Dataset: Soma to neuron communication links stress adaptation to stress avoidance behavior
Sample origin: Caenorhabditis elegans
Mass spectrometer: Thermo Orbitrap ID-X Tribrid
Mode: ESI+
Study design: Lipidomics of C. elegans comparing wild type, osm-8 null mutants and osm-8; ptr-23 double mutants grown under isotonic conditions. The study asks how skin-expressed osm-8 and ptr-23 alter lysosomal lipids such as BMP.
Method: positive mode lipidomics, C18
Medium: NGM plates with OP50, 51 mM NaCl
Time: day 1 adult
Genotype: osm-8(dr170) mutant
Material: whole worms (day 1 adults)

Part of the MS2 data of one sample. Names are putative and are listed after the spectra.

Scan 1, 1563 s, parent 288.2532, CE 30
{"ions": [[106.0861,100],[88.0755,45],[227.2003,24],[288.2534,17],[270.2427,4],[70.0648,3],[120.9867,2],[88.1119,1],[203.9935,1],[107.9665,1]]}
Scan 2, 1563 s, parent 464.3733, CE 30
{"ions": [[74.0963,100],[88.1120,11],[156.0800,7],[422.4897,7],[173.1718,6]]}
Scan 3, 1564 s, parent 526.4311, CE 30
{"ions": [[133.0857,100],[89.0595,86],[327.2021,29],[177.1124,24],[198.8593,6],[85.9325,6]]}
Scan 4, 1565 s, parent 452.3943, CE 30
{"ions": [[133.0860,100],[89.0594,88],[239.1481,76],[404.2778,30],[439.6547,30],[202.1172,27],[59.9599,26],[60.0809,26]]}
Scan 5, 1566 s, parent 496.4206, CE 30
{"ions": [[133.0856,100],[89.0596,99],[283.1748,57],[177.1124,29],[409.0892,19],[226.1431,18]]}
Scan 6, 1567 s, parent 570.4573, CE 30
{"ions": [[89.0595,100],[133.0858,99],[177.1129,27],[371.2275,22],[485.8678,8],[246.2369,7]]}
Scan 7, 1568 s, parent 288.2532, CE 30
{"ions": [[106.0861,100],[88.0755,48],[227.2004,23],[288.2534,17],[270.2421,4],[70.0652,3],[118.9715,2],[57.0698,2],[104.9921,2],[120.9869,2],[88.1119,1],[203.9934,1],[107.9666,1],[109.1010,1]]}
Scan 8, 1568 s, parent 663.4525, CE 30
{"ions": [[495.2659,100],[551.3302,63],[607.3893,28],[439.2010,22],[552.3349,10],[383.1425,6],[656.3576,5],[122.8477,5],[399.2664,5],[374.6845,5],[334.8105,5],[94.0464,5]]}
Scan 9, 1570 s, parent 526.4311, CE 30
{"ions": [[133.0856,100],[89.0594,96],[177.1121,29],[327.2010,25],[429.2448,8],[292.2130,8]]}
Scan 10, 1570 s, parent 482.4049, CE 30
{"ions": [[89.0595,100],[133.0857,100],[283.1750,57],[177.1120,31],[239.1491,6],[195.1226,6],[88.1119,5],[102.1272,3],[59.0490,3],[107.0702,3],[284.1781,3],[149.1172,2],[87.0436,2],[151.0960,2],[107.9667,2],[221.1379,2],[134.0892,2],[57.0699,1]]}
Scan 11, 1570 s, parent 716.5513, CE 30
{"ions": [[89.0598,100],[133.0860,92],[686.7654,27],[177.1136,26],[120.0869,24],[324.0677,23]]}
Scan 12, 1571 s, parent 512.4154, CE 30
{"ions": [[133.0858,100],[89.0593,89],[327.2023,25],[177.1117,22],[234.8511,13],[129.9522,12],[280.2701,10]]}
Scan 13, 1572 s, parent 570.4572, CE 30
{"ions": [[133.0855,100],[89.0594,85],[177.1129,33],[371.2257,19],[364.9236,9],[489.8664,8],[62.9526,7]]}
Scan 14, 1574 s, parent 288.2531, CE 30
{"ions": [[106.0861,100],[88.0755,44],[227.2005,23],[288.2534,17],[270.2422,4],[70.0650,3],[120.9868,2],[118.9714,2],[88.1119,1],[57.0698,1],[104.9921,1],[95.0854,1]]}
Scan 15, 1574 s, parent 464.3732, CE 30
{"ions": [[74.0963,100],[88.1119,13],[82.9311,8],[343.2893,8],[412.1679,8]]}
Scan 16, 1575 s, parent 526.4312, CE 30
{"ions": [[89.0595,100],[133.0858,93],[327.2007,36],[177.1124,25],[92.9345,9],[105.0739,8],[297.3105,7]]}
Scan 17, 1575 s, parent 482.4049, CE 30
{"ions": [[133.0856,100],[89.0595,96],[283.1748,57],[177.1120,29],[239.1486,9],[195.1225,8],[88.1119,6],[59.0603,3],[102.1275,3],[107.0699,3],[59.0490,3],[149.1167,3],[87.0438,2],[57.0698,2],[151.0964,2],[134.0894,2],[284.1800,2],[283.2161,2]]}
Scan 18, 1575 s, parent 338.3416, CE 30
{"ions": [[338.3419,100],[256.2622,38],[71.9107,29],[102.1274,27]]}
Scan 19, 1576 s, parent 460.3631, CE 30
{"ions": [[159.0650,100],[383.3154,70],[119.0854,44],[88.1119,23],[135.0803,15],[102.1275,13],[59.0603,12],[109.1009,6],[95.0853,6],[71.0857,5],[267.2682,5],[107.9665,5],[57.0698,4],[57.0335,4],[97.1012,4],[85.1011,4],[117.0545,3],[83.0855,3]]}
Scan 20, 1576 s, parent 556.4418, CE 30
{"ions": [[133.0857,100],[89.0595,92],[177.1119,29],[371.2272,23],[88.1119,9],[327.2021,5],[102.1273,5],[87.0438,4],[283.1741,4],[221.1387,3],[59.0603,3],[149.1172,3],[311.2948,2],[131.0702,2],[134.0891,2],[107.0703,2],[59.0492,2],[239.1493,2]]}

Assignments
1 (288.2532): Neutral formula C16H33NO3 ([M+H]+); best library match Lauryl diethanolamide, SMILES CCCCCCCCCCCC(=O)N(CCO)CCO. The spectrum does not place double bonds or branches. Compound class: Lipids and lipid-like molecules > Fatty Acyls.
Peak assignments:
288.2534: precursor
270.2427: C16H32NO2+ (loss of H2O)
227.2003: C14H27O2+ (loss of C2H7NO)
106.0861: C4H12NO2+ (loss of C12H22O)
88.0755: C4H10NO+
70.0648: C4H8N+
2 (464.3733): Ion formula C28H50NO4+; adduct and structure open.
Peak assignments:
156.0800: C11H10N+
88.1120: C5H14N+
74.0963: C4H12N+
3 (526.4311): Likely formula C27H56O8 ([M+NH4]+, ion C27H60NO8+). Class: Organooxygen compounds.
Chance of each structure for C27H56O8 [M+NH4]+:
CCCCCCCCCCCCCOCCOCCOCCOCCOCCOCCOCCO (19%)
CCCCCCCCCCCC(C)OCCOCCOCCOCCOCCOCCOCCO (in silico) (10%)
not listed (71%)
4 (452.3943): Ion formula C24H54NO6+; adduct and structure open. Class: Organooxygen compounds.
Peak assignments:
239.1481: C10H23O6+
5 (496.4206): Likely formula C26H54O7 ([M+NH4]+, ion C26H58NO7+). Class: Organooxygen compounds.
Chance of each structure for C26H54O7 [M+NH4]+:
3,6,9,12,15,18-Hexaoxadotriacontan-1-ol, CCCCCCCCCCCCCCOCCOCCOCCOCCOCCOCCO (30%)
CCCCCCCCCCCCC(C)OCCOCCOCCOCCOCCOCCO (in silico) (7%)
not listed (63%)
Peak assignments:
283.1748: C12H27O7+
226.1431: C12H20NO3+
6 (570.4573): Likely formula C29H60O9 ([M+NH4]+, ion C29H64NO9+). Class: Organooxygen compounds.
Chance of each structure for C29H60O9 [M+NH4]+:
CCCCCCCCCCCC(C)OCCOCCOCCOCCOCCOCCOCCOCCO (26%)
CCCCCCCCCCCCCOCCOCCOCCOCCOCCOCCOCCOCCO (14%)
CCCCCCCCCCC(CC)OCCOCCOCCOCCOCCOCCOCCOCCO (in silico) (4%)
CCCCCCC(CCCCCC)OCCOCCOCCOCCOCCOCCOCCOCCO (in silico) (3%)
not listed (53%)
Peak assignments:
371.2275: C16H35O9+ (loss of C13H29N)
133.0858: C6H13O3+
89.0595: C4H9O2+
7 (288.2532): C16H33NO3, seen as [M+H]+. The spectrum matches Lauryl diethanolamide, CCCCCCCCCCCC(=O)N(CCO)CCO (MSI level 2). Branching and double-bond position are not determined by this spectrum. Class: Lipids and lipid-like molecules / Fatty Acyls.
Peak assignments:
288.2534: precursor
270.2421: C16H32NO2+ (loss of H2O)
227.2004: C14H27O2+ (loss of C2H7NO)
106.0861: C4H12NO2+ (loss of C12H22O)
88.0755: C4H10NO+
70.0652: C4H8N+
8 (663.4525): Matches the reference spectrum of Tris(2,4-di-tert-butylphenyl)phosphate. Formula C42H63O4P, ion [M+H]+, structure CC(C)(C)c1ccc(OP(=O)(Oc2ccc(C(C)(C)C)cc2C(C)(C)C)Oc2ccc(C(C)(C)C)cc2C(C)(C)C)c(C(C)(C)C)c1. Regioisomers cannot be ruled out by MS2. Belongs to Organic acids and derivatives / Organic phosphoric acids and derivatives.
Peak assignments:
607.3893: C38H56O4P+ (loss of C4H8)
495.2659: C30H40O4P+ (loss of C12H24)
9 (526.4311): Likely formula C27H56O8 ([M+NH4]+, ion C27H60NO8+). Class: Organooxygen compounds.
Chance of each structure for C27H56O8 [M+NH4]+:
CCCCCCCCCCCCCOCCOCCOCCOCCOCCOCCOCCO (19%)
CCCCCCCCCCCC(C)OCCOCCOCCOCCOCCOCCOCCO (in silico) (10%)
not listed (71%)
Peak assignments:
327.2010: C14H31O8+ (loss of C13H29N)
10 (482.4049): Likely formula C25H52O7 ([M+NH4]+, ion C25H56NO7+). Class: Organooxygen compounds.
Chance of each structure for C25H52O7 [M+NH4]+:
CCCCCCCCCCCCCOCCOCCOCCOCCOCCOCCO (28%)
CCCCCCCCCCCC(C)OCCOCCOCCOCCOCCOCCO (in silico) (6%)
not listed (66%)
Peak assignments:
283.1750: C12H27O7+ (loss of C13H29N)
239.1491: C10H23O6+
195.1226: C8H19O5+
11 (716.5513): Ion formula C36H78NO12+; adduct and structure open. Class: Organooxygen compounds.
Peak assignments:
177.1136: C11H15NO+•
133.0860: C6H13O3+
89.0598: C4H9O2+
12 (512.4154): Likely formula C26H54O8 ([M+NH4]+, ion C26H58NO8+). Class: Organooxygen compounds.
Chance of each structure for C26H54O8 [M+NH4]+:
Dodecylheptaglycol, CCCCCCCCCCCCOCCOCCOCCOCCOCCOCCOCCO (30%)
CCCCCCCCCCC(C)OCCOCCOCCOCCOCCOCCOCCO (in silico) (5%)
not listed (65%)
Peak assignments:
177.1117: C8H17O4+
133.0858: C6H13O3+
89.0593: C4H9O2+
13 (570.4572): Likely formula C29H60O9 ([M+NH4]+, ion C29H64NO9+). Class: Organooxygen compounds.
Chance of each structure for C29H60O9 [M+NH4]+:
CCCCCCCCCCCC(C)OCCOCCOCCOCCOCCOCCOCCOCCO (26%)
CCCCCCCCCCCCCOCCOCCOCCOCCOCCOCCOCCOCCO (14%)
CCCCCCCCCCC(CC)OCCOCCOCCOCCOCCOCCOCCOCCO (in silico) (4%)
CCCCCCC(CCCCCC)OCCOCCOCCOCCOCCOCCOCCOCCO (in silico) (3%)
not listed (53%)
Peak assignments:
133.0855: C6H13O3+
89.0594: C4H9O2+
14 (288.2531): C16H33NO3, seen as [M+H]+. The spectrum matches Lauryl diethanolamide, CCCCCCCCCCCC(=O)N(CCO)CCO (MSI level 2). Chain isomers are possible. (Fatty Acyls).
Peak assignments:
288.2534: precursor
270.2422: C16H32NO2+ (loss of H2O)
227.2005: C14H27O2+ (loss of C2H7NO)
106.0861: C4H12NO2+ (loss of C12H22O)
88.0755: C4H10NO+
70.0650: C4H8N+
15 (464.3732): Ion formula C28H50NO4+; adduct and structure open.
Peak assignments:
88.1119: C5H14N+
74.0963: C4H12N+
16 (526.4312): Likely formula C27H56O8 ([M+NH4]+, ion C27H60NO8+). Class: Organooxygen compounds.
Chance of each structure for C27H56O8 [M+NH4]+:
CCCCCCCCCCCCCOCCOCCOCCOCCOCCOCCOCCO (19%)
CCCCCCCCCCCC(C)OCCOCCOCCOCCOCCOCCOCCO (in silico) (10%)
not listed (71%)
Peak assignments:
327.2007: C14H31O8+ (loss of C13H29N)
17 (482.4049): Likely formula C25H52O7 ([M+NH4]+, ion C25H56NO7+). Class: Organooxygen compounds.
Chance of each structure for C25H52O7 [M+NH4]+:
CCCCCCCCCCCCCOCCOCCOCCOCCOCCOCCO (28%)
CCCCCCCCCCCC(C)OCCOCCOCCOCCOCCOCCO (in silico) (6%)
not listed (66%)
Peak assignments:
283.1748: C12H27O7+ (loss of C13H29N)
239.1486: C10H23O6+
195.1225: C8H19O5+
18 (338.3416): Ion formula C22H44NO+; adduct and structure open.
Chance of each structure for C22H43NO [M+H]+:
N-cyclohexylhexadecanamide, CCCCCCCCCCCCCCCC(=O)NC1CCCCC1 (18%)
not listed (82%)
Peak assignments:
338.3419: precursor
256.2622: C16H34NO+ (loss of C6H10)
102.1274: C6H16N+
19 (460.3631): Ion formula C25H50NO6+; adduct and structure open.
Peak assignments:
383.3154: C23H43O4+ (loss of C2H7NO2)
267.2682: C18H35O+ (loss of C7H15NO5)
159.0650: C7H11O4+
135.0803: C9H11O+
119.0854: C9H11+
109.1009: C8H13+
95.0853: C7H11+
71.0857: C5H11+
57.0698: C4H9+
20 (556.4418): Ion formula C28H62NO9+; adduct and structure open. Class: Organooxygen compounds.
Peak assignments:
371.2272: C16H35O9+ (loss of C12H27N)
177.1119: C8H17O4+
133.0857: C6H13O3+
89.0595: C4H9O2+
87.0438: C4H7O2+
